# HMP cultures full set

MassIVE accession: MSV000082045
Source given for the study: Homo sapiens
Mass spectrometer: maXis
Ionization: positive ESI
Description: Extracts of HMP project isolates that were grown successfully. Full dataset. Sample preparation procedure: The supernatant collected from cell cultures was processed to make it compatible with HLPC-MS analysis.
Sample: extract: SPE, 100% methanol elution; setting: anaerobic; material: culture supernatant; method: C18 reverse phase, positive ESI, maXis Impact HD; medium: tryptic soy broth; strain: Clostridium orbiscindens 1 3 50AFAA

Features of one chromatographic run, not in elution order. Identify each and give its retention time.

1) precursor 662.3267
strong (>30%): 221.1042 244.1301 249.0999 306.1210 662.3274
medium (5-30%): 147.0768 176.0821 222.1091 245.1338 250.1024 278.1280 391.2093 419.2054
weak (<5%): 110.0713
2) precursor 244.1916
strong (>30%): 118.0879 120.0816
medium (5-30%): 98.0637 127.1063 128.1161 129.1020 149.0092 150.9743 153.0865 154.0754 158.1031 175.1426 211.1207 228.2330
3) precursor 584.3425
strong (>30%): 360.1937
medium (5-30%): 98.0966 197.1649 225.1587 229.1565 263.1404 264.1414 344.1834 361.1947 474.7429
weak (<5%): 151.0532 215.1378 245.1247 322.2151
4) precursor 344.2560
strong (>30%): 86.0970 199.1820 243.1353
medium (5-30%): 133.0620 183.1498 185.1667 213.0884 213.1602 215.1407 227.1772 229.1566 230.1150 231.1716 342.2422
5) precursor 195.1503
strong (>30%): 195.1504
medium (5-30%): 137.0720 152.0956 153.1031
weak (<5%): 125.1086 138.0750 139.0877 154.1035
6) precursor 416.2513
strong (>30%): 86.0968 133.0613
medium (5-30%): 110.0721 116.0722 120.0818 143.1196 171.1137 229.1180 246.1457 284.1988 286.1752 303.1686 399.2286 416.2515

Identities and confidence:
1 (662.3267): C29H44N9O9+; most likely C29H43N9O9 as [M+H]+. No structure assigned. Class: Polypeptides. Elutes at 134 s.
Peaks:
- 110.0713: C5H8N3+
- 147.0768: C5H11N2O3+
- 176.0821: C9H10N3O+
- 244.1301: C10H18N3O4+
- 662.3274: C29H44N9O9+ (precursor)
Ranked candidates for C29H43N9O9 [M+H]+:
- CC(C)CC(NC(=O)CNC(=O)C(Cc1cnc[nH]1)NC(=O)C1CCC(=O)N1)C(=O)N1CCCC1C(=O)NC(CCC(N)=O)C(=O)O (in silico): 0.12
- CCC(C)C(NC(=O)CNC(=O)C(Cc1cnc[nH]1)NC(=O)C1CCC(=O)N1)C(=O)N1CCCC1C(=O)NC(CCC(N)=O)C(=O)O (in silico): 0.09
- something else: 0.79
2 (244.1916): Composition C13H26NO3+; not identified further. Elutes at 210 s.
Peaks:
- 118.0879: C5H12NO2+ (C8H14O lost)
3 (584.3425): C31H46N5O6+; most likely C31H45N5O6 as [M+H]+. No structure assigned. Class: Polypeptides. Elutes at 183 s.
Peaks:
- 98.0966: C6H12N+
- 225.1587: C10H19N5O+•
- 229.1565: C11H21N2O3+
- 245.1247: C9H17N4O4+
- 263.1404: C14H19N2O3+
- 322.2151: C17H28N3O3+
- 344.1834: C15H26N3O6+
- 360.1937: C19H26N3O4+
4 (344.2560): C17H34N3O4+; most likely C17H33N3O4 as [M+H]+. No structure assigned. Elutes at 150 s.
Peaks:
- 86.0970: C5H12N+
- 133.0620: C4H9N2O3+
- 183.1498: C10H19N2O+ (C7H15NO3 lost)
- 185.1667: C10H21N2O+ (C7H13NO3 lost)
- 199.1820: C11H23N2O+ (C6H11NO3 lost)
- 213.1602: C11H21N2O2+ (C6H13NO2 lost)
- 215.1407: C10H19N2O3+ (C7H15NO lost)
- 227.1772: C12H23N2O2+ (C5H11NO2 lost)
- 229.1566: C11H21N2O3+ (C6H13NO lost)
- 230.1150: C9H16N3O4+ (C8H18 lost)
- 231.1716: C11H23N2O3+ (C6H11NO lost)
- 243.1353: C11H19N2O4+ (C6H15N lost)
5 (195.1503): Composition C11H19N2O+; not identified further. Elutes at 174 s.
Peaks:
- 125.1086: C7H13N2+ (C4H6O lost)
- 137.0720: C7H9N2O+ (C4H10 lost)
- 139.0877: C7H11N2O+ (C4H8 lost)
- 152.0956: C8H12N2O+•
- 153.1031: C8H13N2O+ (C3H6 lost)
- 195.1504: C11H19N2O+ (precursor)
6 (416.2513): C18H34N5O6+; most likely C18H33N5O6 as [M+H]+. No structure assigned. Elutes at 137 s.
Peaks:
- 86.0968: C5H12N+
- 110.0721: C5H8N3+
- 116.0722: C5H10NO2+
- 133.0613: C4H9N2O3+
- 143.1196: C7H15N2O+
- 171.1137: C8H15N2O2+
- 246.1457: C10H20N3O4+ (C8H14N2O2 lost)
- 284.1988: C14H26N3O3+ (C4H8N2O3 lost)
- 286.1752: C8H24N5O6+ (C10H10 lost)
- 303.1686: C12H23N4O5+ (C6H11NO lost)
- 399.2286: C18H31N4O6+ (NH3 lost)
- 416.2515: C18H34N5O6+ (precursor)
